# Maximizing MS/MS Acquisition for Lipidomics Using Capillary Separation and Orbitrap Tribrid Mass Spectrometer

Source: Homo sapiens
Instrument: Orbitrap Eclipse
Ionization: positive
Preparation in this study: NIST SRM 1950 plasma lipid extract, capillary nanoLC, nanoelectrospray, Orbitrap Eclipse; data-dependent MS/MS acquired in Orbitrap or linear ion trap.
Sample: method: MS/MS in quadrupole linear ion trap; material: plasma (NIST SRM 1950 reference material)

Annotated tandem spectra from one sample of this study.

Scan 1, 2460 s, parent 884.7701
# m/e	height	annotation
81.0301	13
85.0800	6
91.0790	10
93.1080	5
95.0350	13
97.0940	8
109.1120	6
121.0420	6
123.1570	6
133.1201	8
135.1070	6
137.0790	5
171.0590	5
187.1430	6
203.1220	15
239.2731	5	C17H35+
313.2270	13
325.3450	9	C22H45O+
339.3000	7
563.5621	100
564.0360	6
585.5230	7	C39H69O3+
587.5630	5
589.4731	5
597.5280	6
599.4611	15
611.6021	17
625.6090	7	C40H81O4+
Result: Ion formula C56H102NO6+; adduct and structure open. Likely class: Glycerolipids. Estimated probability 0.96.

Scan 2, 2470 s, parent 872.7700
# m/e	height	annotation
81.0940	22
83.0721	11
93.1031	8
95.0760	23
107.1190	7
109.1210	13
123.1151	8
135.1201	9
163.1801	9
239.2480	6
243.2790	7
261.2640	9
263.2591	10
313.3230	13
314.2631	7
337.2790	6
339.3141	10
340.3170	7
573.6140	19
574.5421	43
575.5280	50
576.5350	100	C37H70NO3+
577.5421	34
578.5840	64	C38H76NO2+
599.6000	31	C41H77NO+•
600.6080	79	C41H78NO+
601.6110	7
602.5670	16
Result: Ion formula C55H102NO6+; adduct and structure open. Estimated probability 0.94.

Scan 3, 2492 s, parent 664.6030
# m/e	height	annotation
81.0780	9
82.9240	11
95.0531	16
123.0831	8
135.0620	8
146.9920	8
161.0770	8
175.0880	13
245.2610	8
279.0410	10
311.2250	10
369.3521	100
370.3681	20	C23H48NO2+
430.7801	12
431.7440	11
458.7060	10
472.8320	9
473.9500	17
497.3760	8
500.8680	20
515.8350	27
529.9470	9
542.5580	28
542.9330	14
553.3821	8
554.3870	17
624.7940	14
648.5190	12
Result: Fragments are those of a cholesteryl ester. Mass fits CE 18:3, C45H74O2, as [M+NH4]+.

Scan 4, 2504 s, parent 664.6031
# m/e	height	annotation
147.0490	8
161.1650	10
243.1671	4
369.3500	75	C27H45+
386.7931	6
429.9460	4
439.0591	5
440.2090	13
456.9731	11
470.8810	7
471.7500	11
485.6941	4
495.3600	45
496.3051	100
496.8400	6
498.4920	4
498.8841	22
512.7601	4
513.8060	28
527.8650	8
538.9051	4
540.8550	37
551.3710	21
552.3541	84
580.6190	5
607.4141	6
608.4191	58
622.9660	23
Result: Level 3: CE 18:3 | C45H74O2 | [M+NH4]+.

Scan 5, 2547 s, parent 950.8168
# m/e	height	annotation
81.0760	16
83.0590	8
85.1150	4
93.1020	9
95.0781	20
97.0610	6
105.0140	6
109.1341	11
111.1510	5
119.1261	4
121.0431	11
123.1260	8
131.1671	5
133.0401	6
135.0990	7
149.1300	5
161.1270	5
203.1230	6
263.1100	5
295.1931	4
341.2671	10	C20H37O4+
603.5580	100	C39H73NO3+•
604.1730	4
627.6120	11
629.4810	8
649.6360	18
651.5701	15	C44H75O3+
653.6340	18
Result: Ion formula C61H108NO6+; adduct and structure open. Likely class: Glycerolipids. Estimated probability 0.94.
